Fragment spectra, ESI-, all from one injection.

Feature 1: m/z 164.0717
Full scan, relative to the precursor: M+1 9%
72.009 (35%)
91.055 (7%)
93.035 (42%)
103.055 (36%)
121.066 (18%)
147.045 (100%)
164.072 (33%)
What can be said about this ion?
Phenylalanine, NC(Cc1ccccc1)C(=O)O or a close isomer (C9H11NO2, [M-H]-). Elutes at 235 s. Energy setting: 40.
Structure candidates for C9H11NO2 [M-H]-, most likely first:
- Phenylalanine, NC(Cc1ccccc1)C(=O)O: 0.46
- something else: 0.54
Peaks:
- 72.009 C2H2NO2- loss of C7H8
- 91.055 C7H7- loss of C2H3NO2
- 93.035 C6H5O- loss of C3H5NO
- 103.055 C8H7- loss of CH3NO2
- 121.066 C8H9O- loss of HNCO
- 147.045 C9H7O2- loss of NH3
- 164.072 C9H10NO2- (precursor)

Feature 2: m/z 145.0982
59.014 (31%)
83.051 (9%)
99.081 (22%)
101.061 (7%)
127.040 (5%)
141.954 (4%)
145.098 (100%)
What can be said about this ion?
Composition C6H13N2O2-; not identified further. Elutes at 242 s. Energy setting: 40.
Peaks:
- 59.014 C2H3O2- loss of C4H10N2
- 83.051 C5H7O- loss of CH6N2O
- 101.061 C5H9O2- loss of CH4N2
- 145.098 C6H13N2O2- (precursor)

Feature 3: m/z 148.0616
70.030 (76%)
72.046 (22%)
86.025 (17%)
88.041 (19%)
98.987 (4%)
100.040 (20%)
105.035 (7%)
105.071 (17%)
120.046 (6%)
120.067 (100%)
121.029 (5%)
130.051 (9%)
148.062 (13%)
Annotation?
Composition C5H10NO4-; not identified further. Elutes at 242 s. Energy setting: 40.
Peaks:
- 70.030 C3H4NO- loss of C2H6O3
- 72.046 C3H6NO- loss of C2H4O3
- 86.025 C3H4NO2- loss of C2H6O2
- 88.041 C3H6NO2- loss of C2H4O2
- 100.040 C4H6NO2- loss of CH4O2
- 120.067 C4H10NO3- loss of CO
- 130.051 C5H8NO3- loss of H2O
- 148.062 C5H10NO4- (precursor)

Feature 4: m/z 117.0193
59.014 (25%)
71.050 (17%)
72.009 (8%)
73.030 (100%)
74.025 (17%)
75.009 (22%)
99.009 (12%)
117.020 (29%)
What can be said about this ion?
Composition C4H5O4-; not identified further. Elutes at 242 s. Energy setting: 40.
Peaks:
- 59.014 C2H3O2- loss of C2H2O2
- 73.030 C3H5O2- loss of CO2
- 75.009 C2H3O3- loss of C2H2O
- 99.009 C4H3O3- loss of H2O
- 117.020 C4H5O4- (precursor)

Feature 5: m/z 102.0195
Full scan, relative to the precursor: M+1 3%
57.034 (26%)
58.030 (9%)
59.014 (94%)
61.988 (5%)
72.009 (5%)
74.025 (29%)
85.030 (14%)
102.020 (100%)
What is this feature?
Ion C3H4NO3-, likely [M-H]- of C3H5NO3; structure open. Elutes at 243 s. Energy setting: 40.
Structure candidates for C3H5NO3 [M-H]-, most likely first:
- N-formyl-N-hydroxyacetamide, CC(=O)N(O)C=O: 0.15
- N-formylglycine, O=CNCC(=O)O: 0.09
- 3-hydroxy-2-oxopropanamide, NC(=O)C(=O)CO (in silico): 0.03
- something else: 0.73
Peaks:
- 58.030 C2H4NO- loss of CO2
- 59.014 C2H3O2- loss of HNCO
- 72.009 C2H2NO2- loss of CH2O
- 74.025 C2H4NO2- loss of CO
- 102.020 C3H4NO3- (precursor)

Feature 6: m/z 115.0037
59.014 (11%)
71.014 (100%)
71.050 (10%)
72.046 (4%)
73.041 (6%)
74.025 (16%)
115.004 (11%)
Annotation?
Ion C4H3O4-, likely [M-H]- of C4H4O4; structure open. Elutes at 244 s. Energy setting: 40.
Structure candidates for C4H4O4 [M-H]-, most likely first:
- Fumaric acid, O=C(O)C=CC(=O)O: 0.40
- something else: 0.60
Peaks:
- 59.014 C2H3O2- loss of C2O2
- 71.014 C3H3O2- loss of CO2
- 115.004 C4H3O4- (precursor)

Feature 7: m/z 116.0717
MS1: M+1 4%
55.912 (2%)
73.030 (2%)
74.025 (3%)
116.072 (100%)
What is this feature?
Composition C5H10NO2-; not identified further. Elutes at 245 s. Energy setting: 40.
Peaks:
- 73.030 C3H5O2- loss of C2H5N
- 74.025 C2H4NO2- loss of C3H6
- 116.072 C5H10NO2- (precursor)

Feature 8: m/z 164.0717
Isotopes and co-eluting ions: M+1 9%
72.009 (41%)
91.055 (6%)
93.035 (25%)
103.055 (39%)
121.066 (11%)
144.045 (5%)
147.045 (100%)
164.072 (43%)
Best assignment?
Phenylalanine, NC(Cc1ccccc1)C(=O)O or a close isomer (C9H11NO2, [M-H]-). Elutes at 247 s. Energy setting: 40.
Structure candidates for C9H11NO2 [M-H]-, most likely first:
- Phenylalanine, NC(Cc1ccccc1)C(=O)O: 0.47
- something else: 0.53
Peaks:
- 72.009 C2H2NO2- loss of C7H8
- 91.055 C7H7- loss of C2H3NO2
- 93.035 C6H5O- loss of C3H5NO
- 103.055 C8H7- loss of CH3NO2
- 121.066 C8H9O- loss of HNCO
- 147.045 C9H7O2- loss of NH3
- 164.072 C9H10NO2- (precursor)

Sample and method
Source: Mus musculus
Instrument: Thermo Q Exactive Orbitrap
Extract: 80% methanol
Material: T cells
This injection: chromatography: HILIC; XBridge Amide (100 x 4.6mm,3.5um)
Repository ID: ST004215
